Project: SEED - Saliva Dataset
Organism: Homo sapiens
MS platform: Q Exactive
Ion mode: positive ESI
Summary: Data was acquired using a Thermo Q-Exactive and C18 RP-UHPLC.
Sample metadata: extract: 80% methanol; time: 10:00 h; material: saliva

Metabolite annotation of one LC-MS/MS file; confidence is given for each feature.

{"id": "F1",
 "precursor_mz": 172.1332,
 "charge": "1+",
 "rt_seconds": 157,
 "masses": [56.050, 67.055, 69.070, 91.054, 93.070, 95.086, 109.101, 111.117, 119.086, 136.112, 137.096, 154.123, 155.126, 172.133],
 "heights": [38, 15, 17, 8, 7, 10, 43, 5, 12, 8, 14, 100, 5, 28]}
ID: C9H18NO2+; most likely C9H17NO2 as [M+H]+. No structure assigned.
Annotated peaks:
- m/z 172.133 precursor
- m/z 154.123 C9H16NO+ (H2O lost)
- m/z 137.096 C9H13O+ (H2O + NH3 lost)
- m/z 136.112 C9H14N+ (2 H2O lost)
- m/z 119.086 C9H11+ (2 H2O + NH3 lost)
- m/z 111.117 C8H15+ (CH3NO2 lost)
- m/z 109.101 C8H13+ (CH5NO2 lost)
- m/z 95.086 C7H11+ (C2H7NO2 lost)
- m/z 93.070 C7H9+ (C2H9NO2 lost)
- m/z 91.054 C7H7+ (C2H11NO2 lost)
- m/z 69.070 C5H9+
- m/z 67.055 C5H7+
- m/z 56.050 C3H6N+

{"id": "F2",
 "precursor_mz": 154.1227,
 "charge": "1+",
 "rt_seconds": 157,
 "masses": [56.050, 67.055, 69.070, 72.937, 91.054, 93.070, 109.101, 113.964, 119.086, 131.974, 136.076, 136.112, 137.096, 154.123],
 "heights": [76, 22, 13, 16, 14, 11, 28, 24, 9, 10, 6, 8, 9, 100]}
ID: The ion is C9H16NO+.
Annotated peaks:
- m/z 154.123 precursor
- m/z 137.096 C9H13O+ (NH3 lost)
- m/z 136.112 C9H14N+ (H2O lost)
- m/z 119.086 C9H11+ (H2O + NH3 lost)
- m/z 109.101 C8H13+ (CH3NO lost)
- m/z 93.070 C7H9+ (C2H7NO lost)
- m/z 91.054 C7H7+ (C2H9NO lost)
- m/z 69.070 C5H9+ (C4H7NO lost)
- m/z 67.055 C5H7+ (C4H9NO lost)
- m/z 56.050 C3H6N+ (C6H10O lost)
Possible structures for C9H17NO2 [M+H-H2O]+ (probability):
- 0.21 gabapentin, NCC1(CC(=O)O)CCCCC1
- 0.04 9-iminononanoic acid, N=CCCCCCCCC(=O)O
- 0.75 none of these

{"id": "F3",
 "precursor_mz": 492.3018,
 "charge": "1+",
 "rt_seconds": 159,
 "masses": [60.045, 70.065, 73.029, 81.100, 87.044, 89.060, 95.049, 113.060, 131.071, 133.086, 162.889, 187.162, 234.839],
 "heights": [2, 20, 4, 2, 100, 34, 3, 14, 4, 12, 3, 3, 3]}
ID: The ion is C20H46NO12+. Class: Organooxygen compounds.
Annotated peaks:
- m/z 133.086 C6H13O3+
- m/z 131.071 C6H11O3+
- m/z 113.060 C6H9O2+
- m/z 89.060 C4H9O2+
- m/z 87.044 C4H7O2+
- m/z 73.029 C3H5O2+
